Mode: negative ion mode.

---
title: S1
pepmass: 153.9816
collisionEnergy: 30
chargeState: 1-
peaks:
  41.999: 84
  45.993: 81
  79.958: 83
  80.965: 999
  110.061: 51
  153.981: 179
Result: Likely formula C2H5NO5S ([M-H]-, ion C2H4NO5S-). Likely class: Organic sulfonic acids and derivatives. Confidence 0.99. Retention time: 1.1 min.
Chance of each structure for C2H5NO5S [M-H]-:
- 2-nitroethanesulfonic acid, O=[N+]([O-])CCS(=O)(=O)O, p=0.57
- something else, p=0.43
Peak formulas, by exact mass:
- 41.999 = CNO- (CH4O4S lost)
- 80.965 = HO3S- (C2H3NO2 lost)
- 153.981 = C2H4NO5S- (precursor)

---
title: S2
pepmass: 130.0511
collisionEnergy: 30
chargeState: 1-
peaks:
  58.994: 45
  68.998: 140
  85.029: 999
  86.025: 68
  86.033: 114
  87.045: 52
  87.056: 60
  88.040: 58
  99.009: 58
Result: The ion is C5H8NO3-. Confidence 1.00. Retention time: 1.1 min.
Peak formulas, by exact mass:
- 68.998 = C3HO2- (C2H7NO lost)
- 85.029 = C4H5O2- (CH3NO lost)
- 86.025 = C3H4NO2- (C2H4O lost)
- 87.045 = C4H7O2- (HNCO lost)
- 88.040 = C3H6NO2- (C2H2O lost)
- 99.009 = C4H3O3- (CH5N lost)

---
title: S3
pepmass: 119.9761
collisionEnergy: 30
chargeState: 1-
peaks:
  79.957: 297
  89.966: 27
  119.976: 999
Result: Likely formula C2H3NO3S ([M-H]-, ion C2H2NO3S-). Confidence 0.99. Retention time: 1.1 min.
Chance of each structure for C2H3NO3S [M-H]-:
- cyanomethanesulfonic acid, N#CCS(=O)(=O)O, p=0.31
- 1H-azirine-2-sulfonic acid, O=S(=O)(O)C1=CN1, p=0.03
- something else, p=0.66
Peak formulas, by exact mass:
- 89.966 = CNO2S- (CH2O lost)
- 119.976 = C2H2NO3S- (precursor)

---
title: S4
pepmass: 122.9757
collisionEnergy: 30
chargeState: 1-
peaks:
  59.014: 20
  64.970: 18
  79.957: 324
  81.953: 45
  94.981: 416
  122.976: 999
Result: The ion is C2H3O4S-. Likely class: Organic sulfonic acids and derivatives. Confidence 1.00. Retention time: 1.1 min.
Peak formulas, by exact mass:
- 59.014 = C2H3O2- (O2S lost)
- 64.970 = HO2S- (C2H2O2 lost)
- 94.981 = CH3O3S- (CO lost)
- 122.976 = C2H3O4S- (precursor)

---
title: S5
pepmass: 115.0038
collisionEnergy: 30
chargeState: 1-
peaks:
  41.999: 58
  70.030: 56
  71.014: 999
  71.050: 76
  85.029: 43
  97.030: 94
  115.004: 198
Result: The ion is C4H3O4-. Confidence 1.00. Retention time: 1.1 min.
Peak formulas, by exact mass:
- 71.014 = C3H3O2- (CO2 lost)
- 115.004 = C4H3O4- (precursor)

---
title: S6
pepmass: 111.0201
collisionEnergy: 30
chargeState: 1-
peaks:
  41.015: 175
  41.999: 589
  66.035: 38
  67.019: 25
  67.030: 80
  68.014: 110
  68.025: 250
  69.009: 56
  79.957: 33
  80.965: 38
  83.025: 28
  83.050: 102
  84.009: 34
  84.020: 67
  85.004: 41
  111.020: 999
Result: Likely formula C4H4N2O2 ([M-H]-, ion C4H3N2O2-). Confidence 0.98. Retention time: 1.1 min.
Chance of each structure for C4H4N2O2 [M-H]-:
- Uracil, O=c1cc[nH]c(=O)[nH]1, p=0.19
- 4-hydroxy-1H-pyrimidin-6-one, O=c1cc(O)nc[nH]1, p=0.11
- something else, p=0.70
Peak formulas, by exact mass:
- 41.999 = CNO- (C3H3NO lost)
- 67.030 = C3H3N2- (CO2 lost)
- 68.014 = C3H2NO- (HNCO lost)
- 69.009 = C2HN2O- (C2H2O lost)
- 83.025 = C3H3N2O- (CO lost)
- 84.009 = C3H2NO2- (HCN lost)
- 85.004 = C2HN2O2- (C2H2 lost)
- 111.020 = C4H3N2O2- (precursor)

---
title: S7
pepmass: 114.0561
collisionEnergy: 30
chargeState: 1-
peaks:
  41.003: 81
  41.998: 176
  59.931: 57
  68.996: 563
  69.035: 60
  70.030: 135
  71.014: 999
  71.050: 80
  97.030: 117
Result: The ion is C5H8NO2-. Confidence 1.00. Retention time: 1.1 min.
Peak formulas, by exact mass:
- 41.003 = C2HO- (C3H7NO lost)
- 41.998 = CNO- (C4H8O lost)
- 69.035 = C4H5O- (CH3NO lost)
- 70.030 = C3H4NO- (C2H4O lost)
- 71.014 = C3H3O2- (C2H5N lost)
- 71.050 = C4H7O- (HNCO lost)
- 97.030 = C5H5O2- (NH3 lost)

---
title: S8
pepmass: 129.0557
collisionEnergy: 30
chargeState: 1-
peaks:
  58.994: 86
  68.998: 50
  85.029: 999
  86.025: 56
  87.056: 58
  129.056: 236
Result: The ion is C6H9O3-. Confidence 1.00. Retention time: 1.1 min.
Peak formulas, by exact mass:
- 68.998 = C3HO2- (C3H8O lost)
- 85.029 = C4H5O2- (C2H4O lost)
- 129.056 = C6H9O3- (precursor)

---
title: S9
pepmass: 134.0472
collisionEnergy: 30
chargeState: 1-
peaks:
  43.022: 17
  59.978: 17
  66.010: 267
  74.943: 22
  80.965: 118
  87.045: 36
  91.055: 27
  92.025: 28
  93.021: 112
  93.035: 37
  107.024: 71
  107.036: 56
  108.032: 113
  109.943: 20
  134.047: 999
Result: The ion is C5H4N5-. Confidence 1.00. Retention time: 1.1 min.
Peak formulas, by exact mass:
- 92.025 = C4H2N3- (CH2N2 lost)
- 107.036 = C4H3N4- (HCN lost)
- 134.047 = C5H4N5- (precursor)

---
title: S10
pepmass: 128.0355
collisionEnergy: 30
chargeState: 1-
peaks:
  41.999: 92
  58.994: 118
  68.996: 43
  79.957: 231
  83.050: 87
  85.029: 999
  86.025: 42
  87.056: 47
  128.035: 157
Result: The ion is C5H6NO3-. Confidence 1.00. Retention time: 1.2 min.
Peak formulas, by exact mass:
- 41.999 = CNO- (C4H6O2 lost)
- 85.029 = C4H5O2- (HNCO lost)
- 86.025 = C3H4NO2- (C2H2O lost)
- 128.035 = C5H6NO3- (precursor)

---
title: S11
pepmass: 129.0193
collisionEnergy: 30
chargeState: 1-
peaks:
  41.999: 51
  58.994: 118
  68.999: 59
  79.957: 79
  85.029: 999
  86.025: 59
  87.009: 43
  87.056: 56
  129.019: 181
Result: The ion is C5H5O4-. Confidence 1.00. Retention time: 1.2 min.
Peak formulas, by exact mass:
- 68.999 = C3HO2- (C2H4O2 lost)
- 85.029 = C4H5O2- (CO2 lost)
- 87.009 = C3H3O3- (C2H2O lost)
- 129.019 = C5H5O4- (precursor)

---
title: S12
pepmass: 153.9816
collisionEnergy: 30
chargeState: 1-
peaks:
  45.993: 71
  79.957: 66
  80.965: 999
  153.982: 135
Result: Likely formula C2H5NO5S ([M-H]-, ion C2H4NO5S-). Likely class: Organic sulfonic acids and derivatives. Confidence 0.99. Retention time: 1.2 min.
Chance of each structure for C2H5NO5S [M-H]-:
- 2-nitroethanesulfonic acid, O=[N+]([O-])CCS(=O)(=O)O, p=0.57
- something else, p=0.43
Peak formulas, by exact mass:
- 80.965 = HO3S- (C2H3NO2 lost)
- 153.982 = C2H4NO5S- (precursor)

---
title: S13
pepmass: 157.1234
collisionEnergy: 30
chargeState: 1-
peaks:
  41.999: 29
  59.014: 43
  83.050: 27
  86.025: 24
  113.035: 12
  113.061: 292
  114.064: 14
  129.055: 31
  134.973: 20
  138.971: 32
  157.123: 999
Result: Likely formula C9H18O2 ([M-H]-, ion C9H17O2-). Confidence 0.98. Retention time: 1.2 min.
Peak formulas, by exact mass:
- 59.014 = C2H3O2- (C7H14 lost)
- 83.050 = C5H7O- (C4H10O lost)
- 113.061 = C6H9O2- (C3H8 lost)
- 157.123 = C9H17O2- (precursor)

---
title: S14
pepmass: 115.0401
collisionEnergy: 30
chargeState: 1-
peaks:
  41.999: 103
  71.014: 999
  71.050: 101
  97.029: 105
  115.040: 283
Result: Likely formula C5H8O3 ([M-H]-, ion C5H7O3-). Confidence 0.97. Retention time: 1.2 min.
Chance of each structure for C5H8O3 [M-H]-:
- 3-ethenoxypropanoic acid, C=COCCC(=O)O, p=0.06
- 3-hydroxycyclobutane-1-carboxylic acid, O=C(O)C1CC(O)C1, p=0.05
- 4-methyloxetane-2-carboxylic acid, CC1CC(C(=O)O)O1, p=0.04
- 3-hydroxy-2-methylidenebutanoic acid, C=C(C(=O)O)C(C)O, p=0.03
- something else, p=0.82
Peak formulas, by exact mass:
- 71.014 = C3H3O2- (C2H4O lost)
- 71.050 = C4H7O- (CO2 lost)
- 97.029 = C5H5O2- (H2O lost)
- 115.040 = C5H7O3- (precursor)

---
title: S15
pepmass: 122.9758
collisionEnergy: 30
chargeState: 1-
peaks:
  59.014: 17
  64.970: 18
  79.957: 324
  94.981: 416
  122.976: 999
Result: The ion is C2H3O4S-. Likely class: Organic sulfonic acids and derivatives. Confidence 1.00. Retention time: 1.2 min.
Peak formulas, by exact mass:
- 59.014 = C2H3O2- (O2S lost)
- 64.970 = HO2S- (C2H2O2 lost)
- 94.981 = CH3O3S- (CO lost)
- 122.976 = C2H3O4S- (precursor)

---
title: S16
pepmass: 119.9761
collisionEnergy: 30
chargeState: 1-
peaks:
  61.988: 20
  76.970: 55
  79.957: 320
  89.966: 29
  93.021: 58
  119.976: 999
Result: Likely formula C2H3NO3S ([M-H]-, ion C2H2NO3S-). Confidence 0.95. Retention time: 1.2 min.
Chance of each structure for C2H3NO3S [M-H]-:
- cyanomethanesulfonic acid, N#CCS(=O)(=O)O, p=0.42
- N-(oxomethylidene)methanesulfonamide, CS(=O)(=O)N=C=O, p=0.07
- methyl azanylidynemethanesulfonate, COS(=O)(=O)C#N, p=0.07
- 1H-azirine-2-sulfonic acid, O=S(=O)(O)C1=CN1, p=0.04
- something else, p=0.40
Peak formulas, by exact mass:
- 76.970 = CHO2S- (HNCO lost)
- 89.966 = CNO2S- (CH2O lost)
- 119.976 = C2H2NO3S- (precursor)

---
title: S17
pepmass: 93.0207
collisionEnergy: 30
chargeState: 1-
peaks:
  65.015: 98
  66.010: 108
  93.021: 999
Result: Likely formula C3H2N4 ([M-H]-, ion C3HN4-). Confidence 0.92. Retention time: 1.2 min.

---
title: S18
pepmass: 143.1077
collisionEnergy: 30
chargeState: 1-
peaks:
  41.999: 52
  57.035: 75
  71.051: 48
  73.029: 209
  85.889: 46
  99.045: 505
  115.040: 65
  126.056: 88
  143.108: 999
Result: Likely formula C8H16O2 ([M-H]-, ion C8H15O2-). Confidence 0.96. Retention time: 1.2 min.
Peak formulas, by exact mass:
- 57.035 = C3H5O- (C5H10O lost)
- 71.051 = C4H7O- (C4H8O lost)
- 73.029 = C3H5O2- (C5H10 lost)
- 99.045 = C5H7O2- (C3H8 lost)
- 143.108 = C8H15O2- (precursor)

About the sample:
Acquired on: Thermo Orbitrap Exploris 120
Study design: Untargeted metabolomics of wild-type and CRISPR TIGAR-knockout HT-29 Cl.16E goblet-like colon cells grown in bicarbonate-free DMEM with dialyzed serum. The design compares knockout with wild type, three biological replicates each, to see effects on the pentose phosphate pathway.
Run details: run type: pooled QC; material: Tumor cells; chromatography: HILIC; ACQUITY UPLC BEH Amide (150 x 2.1 mm, 1.7 μm)
Data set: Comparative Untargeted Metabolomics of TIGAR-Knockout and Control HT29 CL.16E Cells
